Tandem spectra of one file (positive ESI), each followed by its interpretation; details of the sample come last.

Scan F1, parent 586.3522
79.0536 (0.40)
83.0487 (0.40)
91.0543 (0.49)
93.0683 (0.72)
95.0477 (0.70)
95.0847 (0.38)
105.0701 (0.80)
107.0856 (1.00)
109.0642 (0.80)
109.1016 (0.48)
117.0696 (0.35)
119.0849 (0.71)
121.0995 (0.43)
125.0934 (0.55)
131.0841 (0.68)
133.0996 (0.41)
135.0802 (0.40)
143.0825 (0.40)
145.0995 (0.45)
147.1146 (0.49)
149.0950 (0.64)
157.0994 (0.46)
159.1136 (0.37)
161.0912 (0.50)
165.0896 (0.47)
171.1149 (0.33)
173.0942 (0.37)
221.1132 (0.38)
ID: Likely formula C30H48O10 ([M+NH4]+, ion C30H52NO10+). Eluted at 2.6 min.
Peak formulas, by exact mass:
  79.0536 C6H7+
  83.0487 C5H7O+
  91.0543 C7H7+
  93.0683 C7H9+
  95.0477 C6H7O+
  95.0847 C7H11+
  105.0701 C8H9+
  107.0856 C8H11+
  109.0642 C7H9O+
  109.1016 C8H13+
  117.0696 C9H9+
  119.0849 C9H11+
  131.0841 C10H11+
  135.0802 C9H11O+
  145.0995 C11H13+
  149.0950 C10H13O+
  157.0994 C12H13+
  165.0896 C10H13O2+
  171.1149 C13H15+
  173.0942 C12H13O+

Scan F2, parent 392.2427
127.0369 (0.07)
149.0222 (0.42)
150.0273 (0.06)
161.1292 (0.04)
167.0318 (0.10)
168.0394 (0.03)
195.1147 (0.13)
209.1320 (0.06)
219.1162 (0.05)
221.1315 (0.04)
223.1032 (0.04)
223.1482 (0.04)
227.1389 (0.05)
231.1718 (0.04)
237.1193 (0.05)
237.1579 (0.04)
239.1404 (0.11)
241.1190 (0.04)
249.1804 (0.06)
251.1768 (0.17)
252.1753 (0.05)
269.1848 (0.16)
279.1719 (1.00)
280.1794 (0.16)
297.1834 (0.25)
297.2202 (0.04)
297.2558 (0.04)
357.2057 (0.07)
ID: Likely formula C22H30O5 ([M+NH4]+, ion C22H34NO5+). Eluted at 2.7 min.
Peak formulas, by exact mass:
  127.0369 C6H7O3+
  149.0222 C8H5O3+
  167.0318 C8H7O4+
  195.1147 C15H15+
  209.1320 C16H17+
  231.1718 C16H23O+
  251.1768 C19H23+
  279.1719 C20H23O+
  297.1834 C20H25O2+ (C2H9NO3 lost)
  357.2057 C22H29O4+ (H2O + NH3 lost)

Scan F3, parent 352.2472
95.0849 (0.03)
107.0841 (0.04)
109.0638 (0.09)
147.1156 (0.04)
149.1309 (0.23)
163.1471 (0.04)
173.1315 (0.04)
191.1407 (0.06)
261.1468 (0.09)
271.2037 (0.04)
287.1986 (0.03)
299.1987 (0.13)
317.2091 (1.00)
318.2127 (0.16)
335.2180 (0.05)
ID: Likely formula C20H30O4 ([M+NH4]+, ion C20H34NO4+). Eluted at 2.7 min.
Peak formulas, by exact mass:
  109.0638 C7H9O+
  163.1471 C12H19+
  173.1315 C13H17+
  191.1407 C13H19O+
  299.1987 C20H27O2+ (2 H2O + NH3 lost)
  317.2091 C20H29O3+ (H2O + NH3 lost)
  335.2180 C20H31O4+ (NH3 lost)

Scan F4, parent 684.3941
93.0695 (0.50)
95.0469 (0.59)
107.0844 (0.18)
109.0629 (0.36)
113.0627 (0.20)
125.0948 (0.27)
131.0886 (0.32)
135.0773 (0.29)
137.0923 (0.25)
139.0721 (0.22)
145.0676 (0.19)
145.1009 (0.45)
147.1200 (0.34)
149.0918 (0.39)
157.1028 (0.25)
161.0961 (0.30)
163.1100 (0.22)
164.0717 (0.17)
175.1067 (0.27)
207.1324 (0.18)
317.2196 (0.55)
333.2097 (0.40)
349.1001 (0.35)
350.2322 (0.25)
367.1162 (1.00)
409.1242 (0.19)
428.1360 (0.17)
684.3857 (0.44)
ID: No confident match or formula. Eluted at 2.7 min.

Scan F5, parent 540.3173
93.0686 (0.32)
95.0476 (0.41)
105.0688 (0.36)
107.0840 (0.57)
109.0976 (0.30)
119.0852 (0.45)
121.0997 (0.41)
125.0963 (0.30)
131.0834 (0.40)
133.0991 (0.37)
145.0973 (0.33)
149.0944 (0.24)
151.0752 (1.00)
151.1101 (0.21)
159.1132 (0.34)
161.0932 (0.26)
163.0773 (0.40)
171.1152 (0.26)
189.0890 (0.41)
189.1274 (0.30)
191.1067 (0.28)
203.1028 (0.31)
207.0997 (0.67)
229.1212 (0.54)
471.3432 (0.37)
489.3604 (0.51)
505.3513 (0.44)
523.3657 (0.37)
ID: Likely formula C28H42O9 ([M+NH4]+, ion C28H46NO9+). Eluted at 2.9 min.
Peak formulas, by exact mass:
  93.0686 C7H9+
  95.0476 C6H7O+
  105.0688 C8H9+
  107.0840 C8H11+
  119.0852 C9H11+
  125.0963 C8H13O+
  131.0834 C10H11+
  149.0944 C10H13O+
  151.0752 C9H11O2+
  151.1101 C10H15O+
  171.1152 C13H15+
  189.0890 C12H13O2+
  189.1274 C13H17O+
  191.1067 C12H15O2+
  207.0997 C12H15O3+
  229.1212 C15H17O2+

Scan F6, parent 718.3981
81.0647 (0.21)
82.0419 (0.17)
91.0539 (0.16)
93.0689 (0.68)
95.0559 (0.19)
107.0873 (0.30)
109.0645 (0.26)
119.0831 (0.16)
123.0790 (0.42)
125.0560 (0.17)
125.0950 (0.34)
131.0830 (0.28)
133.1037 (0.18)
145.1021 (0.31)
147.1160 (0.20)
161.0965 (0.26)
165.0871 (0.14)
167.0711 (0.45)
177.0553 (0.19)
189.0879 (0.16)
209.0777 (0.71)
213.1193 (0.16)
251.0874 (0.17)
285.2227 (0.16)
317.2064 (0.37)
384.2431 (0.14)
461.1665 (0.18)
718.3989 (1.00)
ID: Unknown. Eluted at 2.9 min.

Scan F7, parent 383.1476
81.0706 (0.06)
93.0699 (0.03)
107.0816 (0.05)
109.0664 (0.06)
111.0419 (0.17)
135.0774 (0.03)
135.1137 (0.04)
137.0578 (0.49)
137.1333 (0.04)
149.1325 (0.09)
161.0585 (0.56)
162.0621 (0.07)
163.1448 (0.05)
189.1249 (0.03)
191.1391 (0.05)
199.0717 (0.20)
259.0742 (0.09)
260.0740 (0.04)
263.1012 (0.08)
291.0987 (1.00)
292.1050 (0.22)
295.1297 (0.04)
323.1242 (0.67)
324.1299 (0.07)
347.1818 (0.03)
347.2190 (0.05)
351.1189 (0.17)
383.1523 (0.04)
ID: Composition C22H23O6+; not identified further. Likely class: 2-arylbenzofuran flavonoids. Eluted at 2.9 min.
Peak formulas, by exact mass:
  81.0706 C6H9+
  109.0664 C7H9O+
  111.0419 C6H7O2+
  137.0578 C8H9O2+
  161.0585 C10H9O2+
  291.0987 C19H15O3+ (C3H8O3 lost)
  295.1297 C19H19O3+ (C3H4O3 lost)
  323.1242 C20H19O4+ (C2H4O2 lost)
  351.1189 C21H19O5+ (CH4O lost)
  383.1523 precursor

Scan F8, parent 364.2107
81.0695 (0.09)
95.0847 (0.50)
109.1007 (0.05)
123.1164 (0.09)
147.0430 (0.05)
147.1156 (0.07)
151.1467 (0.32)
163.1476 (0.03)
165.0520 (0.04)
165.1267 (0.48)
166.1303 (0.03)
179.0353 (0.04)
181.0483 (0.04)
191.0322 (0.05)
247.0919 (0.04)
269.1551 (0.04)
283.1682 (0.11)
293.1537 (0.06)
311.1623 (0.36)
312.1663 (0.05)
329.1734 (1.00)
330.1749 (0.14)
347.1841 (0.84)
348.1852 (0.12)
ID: Likely formula C20H26O5 ([M+NH4]+, ion C20H30NO5+). Eluted at 3.0 min.
Peak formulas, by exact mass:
  81.0695 C6H9+
  95.0847 C7H11+
  109.1007 C8H13+
  123.1164 C9H15+
  147.0430 C9H7O2+
  147.1156 C11H15+
  151.1467 C11H19+
  165.1267 C11H17O+
  181.0483 C9H9O4+
  191.0322 C10H7O4+
  283.1682 C19H23O2+ (CH7NO3 lost)
  293.1537 C20H21O2+ (H9NO3 lost)
  311.1623 C20H23O3+ (2 H2O + NH3 lost)
  329.1734 C20H25O4+ (H2O + NH3 lost)
  347.1841 C20H27O5+ (NH3 lost)

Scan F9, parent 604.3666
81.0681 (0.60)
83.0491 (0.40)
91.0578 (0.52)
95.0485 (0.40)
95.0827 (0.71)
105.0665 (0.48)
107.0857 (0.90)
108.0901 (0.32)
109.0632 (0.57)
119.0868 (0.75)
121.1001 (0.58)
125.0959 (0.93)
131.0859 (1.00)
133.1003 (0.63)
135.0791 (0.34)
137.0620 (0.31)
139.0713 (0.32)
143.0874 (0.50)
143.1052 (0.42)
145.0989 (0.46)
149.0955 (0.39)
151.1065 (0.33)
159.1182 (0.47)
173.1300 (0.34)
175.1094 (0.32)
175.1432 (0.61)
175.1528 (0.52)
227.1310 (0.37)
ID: Not annotated. Eluted at 3.0 min.

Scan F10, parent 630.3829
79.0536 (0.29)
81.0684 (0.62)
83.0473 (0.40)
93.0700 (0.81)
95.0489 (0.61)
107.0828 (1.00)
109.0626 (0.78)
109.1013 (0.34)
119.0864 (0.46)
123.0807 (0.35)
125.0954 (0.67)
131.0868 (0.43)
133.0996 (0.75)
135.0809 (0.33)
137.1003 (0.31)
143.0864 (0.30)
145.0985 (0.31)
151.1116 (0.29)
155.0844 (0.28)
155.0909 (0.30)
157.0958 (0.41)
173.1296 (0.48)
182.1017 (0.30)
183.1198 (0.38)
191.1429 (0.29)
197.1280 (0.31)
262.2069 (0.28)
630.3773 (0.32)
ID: Not annotated. Eluted at 3.1 min.

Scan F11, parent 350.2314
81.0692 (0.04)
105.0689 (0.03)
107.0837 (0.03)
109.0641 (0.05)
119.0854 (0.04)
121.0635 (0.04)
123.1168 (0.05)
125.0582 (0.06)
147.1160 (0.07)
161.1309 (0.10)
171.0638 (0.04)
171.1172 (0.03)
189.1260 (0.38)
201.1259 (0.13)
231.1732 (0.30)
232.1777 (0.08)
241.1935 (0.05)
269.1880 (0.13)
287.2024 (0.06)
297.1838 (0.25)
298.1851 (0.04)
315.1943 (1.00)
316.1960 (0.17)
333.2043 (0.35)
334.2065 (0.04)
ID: Likely formula C20H28O4 ([M+NH4]+, ion C20H32NO4+). Eluted at 3.3 min.
Peak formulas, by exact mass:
  109.0641 C7H9O+
  121.0635 C8H9O+
  123.1168 C9H15+
  125.0582 C7H9O2+
  147.1160 C11H15+
  171.0638 C8H11O4+
  189.1260 C13H17O+
  201.1259 C14H17O+
  231.1732 C16H23O+
  241.1935 C18H25+
  269.1880 C19H25O+ (CH7NO3 lost)
  287.2024 C19H27O2+ (CH5NO2 lost)
  297.1838 C20H25O2+ (2 H2O + NH3 lost)
  315.1943 C20H27O3+ (H2O + NH3 lost)
  333.2043 C20H29O4+ (NH3 lost)

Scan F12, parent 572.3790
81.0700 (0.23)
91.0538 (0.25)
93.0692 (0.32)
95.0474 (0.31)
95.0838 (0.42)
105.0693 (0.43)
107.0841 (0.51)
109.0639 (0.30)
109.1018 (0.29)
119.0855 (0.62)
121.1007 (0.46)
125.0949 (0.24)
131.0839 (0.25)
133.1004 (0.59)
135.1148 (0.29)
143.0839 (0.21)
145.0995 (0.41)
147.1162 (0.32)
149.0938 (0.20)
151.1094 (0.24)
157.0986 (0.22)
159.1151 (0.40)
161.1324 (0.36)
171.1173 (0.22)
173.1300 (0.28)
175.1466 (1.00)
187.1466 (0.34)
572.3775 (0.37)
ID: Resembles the [M+NH4]+ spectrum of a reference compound (C=C1C(OC2OC(CO)C(O)C(O)C2O)CC2C(C)(C)C(O)CCC2(C)C1CCC(C)=CCO, m/z 502.3374); the precursor differs by +C4H6O. Formula C30H50O9, [M+NH4]+. The scaffold is a hypothesis. Eluted at 3.4 min.
Peak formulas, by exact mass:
  81.0700 C6H9+
  91.0538 C7H7+
  93.0692 C7H9+
  95.0838 C7H11+
  105.0693 C8H9+
  107.0841 C8H11+
  109.1018 C8H13+
  119.0855 C9H11+
  125.0949 C8H13O+
  131.0839 C10H11+
  135.1148 C10H15+
  143.0839 C11H11+
  145.0995 C11H13+
  147.1162 C11H15+
  159.1151 C12H15+
  171.1173 C13H15+
  175.1466 C13H19+
  187.1466 C14H19+
  572.3775 precursor

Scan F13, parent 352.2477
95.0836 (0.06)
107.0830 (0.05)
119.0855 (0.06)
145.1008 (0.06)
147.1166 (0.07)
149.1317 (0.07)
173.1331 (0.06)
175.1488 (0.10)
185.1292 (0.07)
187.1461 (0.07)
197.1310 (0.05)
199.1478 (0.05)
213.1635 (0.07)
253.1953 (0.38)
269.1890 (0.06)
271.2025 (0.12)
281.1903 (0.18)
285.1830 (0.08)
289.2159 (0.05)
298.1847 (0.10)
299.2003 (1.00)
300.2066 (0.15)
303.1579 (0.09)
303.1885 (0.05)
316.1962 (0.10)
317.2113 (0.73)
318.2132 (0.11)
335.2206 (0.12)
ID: Likely formula C20H30O4 ([M+NH4]+, ion C20H34NO4+). Eluted at 3.5 min.
Peak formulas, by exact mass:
  95.0836 C7H11+
  119.0855 C9H11+
  145.1008 C11H13+
  147.1166 C11H15+
  173.1331 C13H17+
  175.1488 C13H19+
  187.1461 C14H19+
  253.1953 C19H25+ (CH9NO4 lost)
  269.1890 C19H25O+ (CH9NO3 lost)
  271.2025 C19H27O+ (CH7NO3 lost)
  281.1903 C20H25O+ (H9NO3 lost)
  285.1830 C19H25O2+ (CH9NO2 lost)
  289.2159 C19H29O2+ (CH5NO2 lost)
  299.2003 C20H27O2+ (2 H2O + NH3 lost)
  317.2113 C20H29O3+ (H2O + NH3 lost)
  335.2206 C20H31O4+ (NH3 lost)

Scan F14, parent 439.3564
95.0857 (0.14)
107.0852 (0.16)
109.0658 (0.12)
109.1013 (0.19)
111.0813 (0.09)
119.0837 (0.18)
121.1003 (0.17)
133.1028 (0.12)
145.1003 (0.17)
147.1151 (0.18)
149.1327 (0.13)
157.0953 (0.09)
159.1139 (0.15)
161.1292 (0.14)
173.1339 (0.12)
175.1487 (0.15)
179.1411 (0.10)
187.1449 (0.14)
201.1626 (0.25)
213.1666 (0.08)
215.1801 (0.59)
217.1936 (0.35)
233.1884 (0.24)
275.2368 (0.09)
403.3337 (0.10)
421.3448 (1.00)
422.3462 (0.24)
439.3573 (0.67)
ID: Composition C30H47O2+; not identified further. Eluted at 3.5 min.
Peak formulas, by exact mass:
  95.0857 C7H11+
  107.0852 C8H11+
  109.0658 C7H9O+
  109.1013 C8H13+
  111.0813 C7H11O+
  119.0837 C9H11+
  145.1003 C11H13+
  147.1151 C11H15+
  173.1339 C13H17+
  175.1487 C13H19+
  179.1411 C12H19O+
  201.1626 C15H21+
  215.1801 C16H23+
  217.1936 C16H25+
  233.1884 C16H25O+
  275.2368 C19H31O+
  403.3337 C30H43+ (2 H2O lost)
  421.3448 C30H45O+ (H2O lost)
  439.3573 precursor

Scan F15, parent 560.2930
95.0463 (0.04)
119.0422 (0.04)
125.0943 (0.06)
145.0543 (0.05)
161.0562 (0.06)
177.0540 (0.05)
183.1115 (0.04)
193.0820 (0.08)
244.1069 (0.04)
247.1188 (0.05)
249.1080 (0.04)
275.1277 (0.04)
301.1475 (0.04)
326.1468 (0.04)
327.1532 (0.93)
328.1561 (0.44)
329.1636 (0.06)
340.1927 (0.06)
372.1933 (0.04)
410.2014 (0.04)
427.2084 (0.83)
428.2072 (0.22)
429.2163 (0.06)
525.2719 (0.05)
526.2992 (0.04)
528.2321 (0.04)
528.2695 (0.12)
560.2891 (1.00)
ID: Unknown. Eluted at 3.6 min.

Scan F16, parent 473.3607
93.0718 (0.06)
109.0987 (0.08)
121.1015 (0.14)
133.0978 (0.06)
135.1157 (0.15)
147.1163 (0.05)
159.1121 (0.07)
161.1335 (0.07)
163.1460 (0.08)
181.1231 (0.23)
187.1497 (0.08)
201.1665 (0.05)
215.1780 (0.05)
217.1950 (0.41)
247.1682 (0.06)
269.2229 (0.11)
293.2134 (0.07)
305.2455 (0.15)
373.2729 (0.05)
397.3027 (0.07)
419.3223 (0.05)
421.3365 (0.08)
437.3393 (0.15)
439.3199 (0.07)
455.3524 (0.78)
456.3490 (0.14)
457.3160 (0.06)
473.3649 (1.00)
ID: Composition C30H49O4+; not identified further. Eluted at 3.7 min.
Peak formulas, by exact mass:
  135.1157 C10H15+
  147.1163 C11H15+
  163.1460 C12H19+
  181.1231 C11H17O2+
  187.1497 C14H19+
  215.1780 C16H23+
  217.1950 C16H25+
  247.1682 C16H23O2+
  269.2229 C20H29+
  293.2134 C18H29O3+
  305.2455 C20H33O2+
  373.2729 C24H37O3+
  437.3393 C30H45O2+ (2 H2O lost)
  439.3199 C29H43O3+ (CH6O lost)
  455.3524 C30H47O3+ (H2O lost)
  473.3649 precursor

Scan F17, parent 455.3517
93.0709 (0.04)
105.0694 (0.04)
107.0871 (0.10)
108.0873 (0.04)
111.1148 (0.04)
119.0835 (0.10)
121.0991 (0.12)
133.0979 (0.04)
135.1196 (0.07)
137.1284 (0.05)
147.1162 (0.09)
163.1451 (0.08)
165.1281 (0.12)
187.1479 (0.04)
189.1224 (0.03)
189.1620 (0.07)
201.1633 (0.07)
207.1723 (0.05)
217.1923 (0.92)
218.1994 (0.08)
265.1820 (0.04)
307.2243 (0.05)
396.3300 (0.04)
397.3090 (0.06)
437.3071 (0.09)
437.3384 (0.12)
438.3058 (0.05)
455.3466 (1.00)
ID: Composition C30H47O3+; not identified further. Eluted at 3.8 min.
Peak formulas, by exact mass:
  93.0709 C7H9+
  105.0694 C8H9+
  107.0871 C8H11+
  111.1148 C8H15+
  119.0835 C9H11+
  147.1162 C11H15+
  165.1281 C11H17O+
  187.1479 C14H19+
  189.1620 C14H21+
  201.1633 C15H21+
  207.1723 C14H23O+
  217.1923 C16H25+
  307.2243 C19H31O3+
  397.3090 C27H41O2+ (C3H6O lost)
  437.3384 C30H45O2+ (H2O lost)
  455.3466 precursor

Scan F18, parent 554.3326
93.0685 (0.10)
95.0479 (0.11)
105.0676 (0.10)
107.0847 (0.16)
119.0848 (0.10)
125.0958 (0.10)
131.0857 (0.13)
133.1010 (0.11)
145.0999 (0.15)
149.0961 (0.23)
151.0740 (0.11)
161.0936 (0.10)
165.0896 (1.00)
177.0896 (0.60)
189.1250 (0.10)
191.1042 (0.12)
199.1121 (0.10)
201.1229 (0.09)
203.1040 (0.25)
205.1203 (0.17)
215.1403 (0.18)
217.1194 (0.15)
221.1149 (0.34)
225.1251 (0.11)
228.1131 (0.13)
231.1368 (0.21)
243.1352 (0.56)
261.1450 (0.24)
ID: Likely formula C29H44O9 ([M+NH4]+, ion C29H48NO9+). Eluted at 3.8 min.
Peak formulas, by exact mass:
  93.0685 C7H9+
  95.0479 C6H7O+
  107.0847 C8H11+
  119.0848 C9H11+
  125.0958 C8H13O+
  131.0857 C10H11+
  145.0999 C11H13+
  149.0961 C10H13O+
  151.0740 C9H11O2+
  165.0896 C10H13O2+
  177.0896 C11H13O2+
  189.1250 C13H17O+
  191.1042 C12H15O2+
  199.1121 C14H15O+
  203.1040 C13H15O2+
  205.1203 C13H17O2+
  215.1403 C15H19O+
  217.1194 C14H17O2+
  221.1149 C13H17O3+
  225.1251 C16H17O+
  231.1368 C15H19O2+
  243.1352 C16H19O2+
  261.1450 C16H21O3+

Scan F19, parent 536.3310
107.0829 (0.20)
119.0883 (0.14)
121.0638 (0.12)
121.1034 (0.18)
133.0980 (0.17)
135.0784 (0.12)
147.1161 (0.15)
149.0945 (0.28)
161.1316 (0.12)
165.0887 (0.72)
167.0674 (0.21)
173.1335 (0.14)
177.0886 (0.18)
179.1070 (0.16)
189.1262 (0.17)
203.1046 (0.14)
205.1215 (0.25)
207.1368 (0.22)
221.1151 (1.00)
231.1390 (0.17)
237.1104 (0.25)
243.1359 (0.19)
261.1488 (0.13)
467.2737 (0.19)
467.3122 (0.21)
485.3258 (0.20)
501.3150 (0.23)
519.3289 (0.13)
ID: Not annotated. Eluted at 4.4 min.

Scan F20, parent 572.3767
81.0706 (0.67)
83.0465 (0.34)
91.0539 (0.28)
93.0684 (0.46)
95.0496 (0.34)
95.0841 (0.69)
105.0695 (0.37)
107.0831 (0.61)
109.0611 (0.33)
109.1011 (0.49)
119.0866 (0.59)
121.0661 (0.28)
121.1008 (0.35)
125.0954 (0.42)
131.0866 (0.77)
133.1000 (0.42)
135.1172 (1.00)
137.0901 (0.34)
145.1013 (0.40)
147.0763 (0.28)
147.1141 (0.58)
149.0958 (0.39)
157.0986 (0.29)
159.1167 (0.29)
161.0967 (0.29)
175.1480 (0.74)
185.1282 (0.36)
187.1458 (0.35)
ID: Tentative composition C30H54NO9+. Eluted at 4.4 min.
Peak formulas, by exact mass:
  81.0706 C6H9+
  91.0539 C7H7+
  93.0684 C7H9+
  95.0496 C6H7O+
  95.0841 C7H11+
  105.0695 C8H9+
  109.1011 C8H13+
  119.0866 C9H11+
  121.0661 C8H9O+
  125.0954 C8H13O+
  131.0866 C10H11+
  135.1172 C10H15+
  145.1013 C11H13+
  149.0958 C10H13O+
  159.1167 C12H15+
  161.0967 C11H13O+
  175.1480 C13H19+
  187.1458 C14H19+

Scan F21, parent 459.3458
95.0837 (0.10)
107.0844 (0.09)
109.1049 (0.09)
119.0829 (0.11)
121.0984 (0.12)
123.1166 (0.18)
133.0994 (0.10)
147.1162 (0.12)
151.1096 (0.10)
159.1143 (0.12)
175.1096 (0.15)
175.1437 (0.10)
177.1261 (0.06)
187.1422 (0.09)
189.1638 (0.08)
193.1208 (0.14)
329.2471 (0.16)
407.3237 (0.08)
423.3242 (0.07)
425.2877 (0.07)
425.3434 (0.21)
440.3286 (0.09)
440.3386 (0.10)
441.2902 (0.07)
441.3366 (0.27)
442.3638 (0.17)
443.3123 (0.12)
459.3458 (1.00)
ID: Composition C29H47O4+; not identified further. Eluted at 4.5 min.
Peak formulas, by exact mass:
  95.0837 C7H11+
  107.0844 C8H11+
  123.1166 C9H15+
  147.1162 C11H15+
  151.1096 C10H15O+
  175.1096 C12H15O+
  177.1261 C12H17O+
  189.1638 C14H21+
  193.1208 C12H17O2+
  329.2471 C22H33O2+
  423.3242 C29H43O2+ (2 H2O lost)
  441.3366 C29H45O3+ (H2O lost)
  443.3123 C28H43O4+ (CH4 lost)
  459.3458 precursor

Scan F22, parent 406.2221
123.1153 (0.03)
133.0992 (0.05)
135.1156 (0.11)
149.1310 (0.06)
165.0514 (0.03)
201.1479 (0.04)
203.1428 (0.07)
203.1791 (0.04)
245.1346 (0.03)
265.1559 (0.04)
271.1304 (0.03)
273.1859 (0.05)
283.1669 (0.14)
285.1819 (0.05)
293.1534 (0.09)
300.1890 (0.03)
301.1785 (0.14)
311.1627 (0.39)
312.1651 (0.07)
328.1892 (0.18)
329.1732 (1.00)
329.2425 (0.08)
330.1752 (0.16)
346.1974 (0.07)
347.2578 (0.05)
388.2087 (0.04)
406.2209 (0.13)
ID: Composition C22H32NO6+; not identified further. Eluted at 4.7 min.
Peak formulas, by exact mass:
  135.1156 C10H15+
  201.1479 C11H21O3+
  203.1428 C14H19O+
  265.1559 C19H21O+
  273.1859 C18H25O2+
  283.1669 C19H23O2+
  285.1819 C19H25O2+
  293.1534 C20H21O2+
  301.1785 C19H25O3+
  311.1627 C20H23O3+ (C2H9NO3 lost)
  328.1892 C20H26NO3+ (C2H6O3 lost)
  329.1732 C20H25O4+ (C2H7NO2 lost)
  346.1974 C20H28NO4+ (C2H4O2 lost)
  388.2087 C22H30NO5+ (H2O lost)
  406.2209 precursor

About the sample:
Source: Euphorbia milii
Instrument: Maxis II q-TOF
Preparation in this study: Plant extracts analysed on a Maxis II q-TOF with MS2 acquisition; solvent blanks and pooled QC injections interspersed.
Dataset: Various plant parts
